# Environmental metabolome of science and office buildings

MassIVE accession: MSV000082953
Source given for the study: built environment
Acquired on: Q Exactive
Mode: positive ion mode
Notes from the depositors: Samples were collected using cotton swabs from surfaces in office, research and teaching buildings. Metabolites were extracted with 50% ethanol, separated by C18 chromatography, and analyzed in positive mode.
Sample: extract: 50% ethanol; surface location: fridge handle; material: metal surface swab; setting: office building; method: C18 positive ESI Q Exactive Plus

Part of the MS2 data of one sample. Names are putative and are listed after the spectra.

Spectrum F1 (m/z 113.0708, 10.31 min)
• 54.0341: 0.113 (C3H4N+ (loss of C2H5NO))
• 69.0335: 0.038
• 70.0651: 0.065 (C4H8N+ (loss of HNCO))
• 83.0603: 1.000 (C4H7N2+ (loss of CH2O))
• 84.0637: 0.039
• 95.0602: 0.043 (C5H7N2+ (loss of H2O))
• 96.0807: 0.050
• 113.0709: 0.072 (precursor)
Spectrum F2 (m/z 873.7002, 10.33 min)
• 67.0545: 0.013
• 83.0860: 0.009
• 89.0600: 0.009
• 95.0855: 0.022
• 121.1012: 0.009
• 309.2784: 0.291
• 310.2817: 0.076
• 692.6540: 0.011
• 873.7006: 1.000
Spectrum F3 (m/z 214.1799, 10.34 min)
• 67.0543: 0.185 (C5H7+)
• 69.0699: 0.180 (C5H9+)
• 81.0699: 0.405 (C6H9+)
• 83.0855: 0.170 (C6H11+)
• 85.0647: 0.167 (C5H9O+)
• 88.0756: 0.104
• 95.0854: 1.000 (C7H11+)
• 97.0648: 0.151 (C6H9O+)
• 109.1010: 0.213 (C8H13+)
• 132.0555: 0.103
• 133.1010: 0.125 (C10H13+ (loss of C2H11NO2))
• 161.1323: 0.508 (C12H17+ (loss of 2 H2O + NH3))
• 173.0818: 0.348
• 174.0768: 0.104
• 174.0897: 0.306
• 179.1428: 0.328 (C12H19O+ (loss of H2O + NH3))
• 197.1536: 0.159 (C12H21O2+ (loss of NH3))
• 214.1796: 0.143 (precursor)
Spectrum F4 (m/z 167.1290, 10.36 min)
• 59.0606: 0.050 (C2H7N2+)
• 83.0603: 0.060 (C4H7N2+ (loss of C4H8N2))
• 85.0759: 0.039
• 97.0760: 0.030
• 109.0760: 0.100 (C6H9N2+ (loss of C2H6N2))
• 111.0916: 0.041 (C6H11N2+ (loss of C2H4N2))
• 124.0869: 0.189 (C6H10N3+ (loss of C2H5N))
• 125.0821: 1.000 (C5H9N4+ (loss of C3H6))
• 126.0660: 0.036
• 126.0855: 0.037
• 126.1023: 0.068 (C6H12N3+ (loss of C2H3N))
• 150.1024: 0.124 (C8H12N3+ (loss of NH3))
• 167.1288: 0.176 (precursor)
Spectrum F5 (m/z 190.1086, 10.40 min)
• 66.0339: 0.036
• 67.0291: 0.242 (C3H3N2+)
• 80.0494: 0.068 (C5H6N+)
• 81.0447: 0.049 (C4H5N2+)
• 107.0603: 0.259 (C6H7N2+ (loss of C3H5N3))
• 108.0557: 0.116 (C5H6N3+ (loss of C4H6N2))
• 110.0712: 0.045 (C5H8N3+ (loss of C4H4N2))
• 122.0712: 0.110 (C6H8N3+ (loss of C3H4N2))
• 124.0867: 0.044 (C6H10N3+ (loss of C3H2N2))
• 147.0662: 0.035
• 148.0867: 0.420 (C8H10N3+ (loss of CH2N2))
• 149.0233: 0.129
• 149.0819: 1.000 (C7H9N4+ (loss of C2H3N))
• 150.0891: 0.090
• 150.1023: 0.039
• 163.0975: 0.078 (C8H11N4+ (loss of HCN))
• 173.0819: 0.088 (C9H9N4+ (loss of NH3))
• 190.1092: 0.427 (precursor)

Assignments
F1 (113.0708): Composition C5H9N2O+; not identified further.
F2 (873.7002): Unknown.
F3 (214.1799): Composition C12H24NO2+; not identified further.
F4 (167.1290): Composition C8H15N4+; not identified further. Estimated probability 1.00.
F5 (190.1086): Composition C9H12N5+; not identified further.
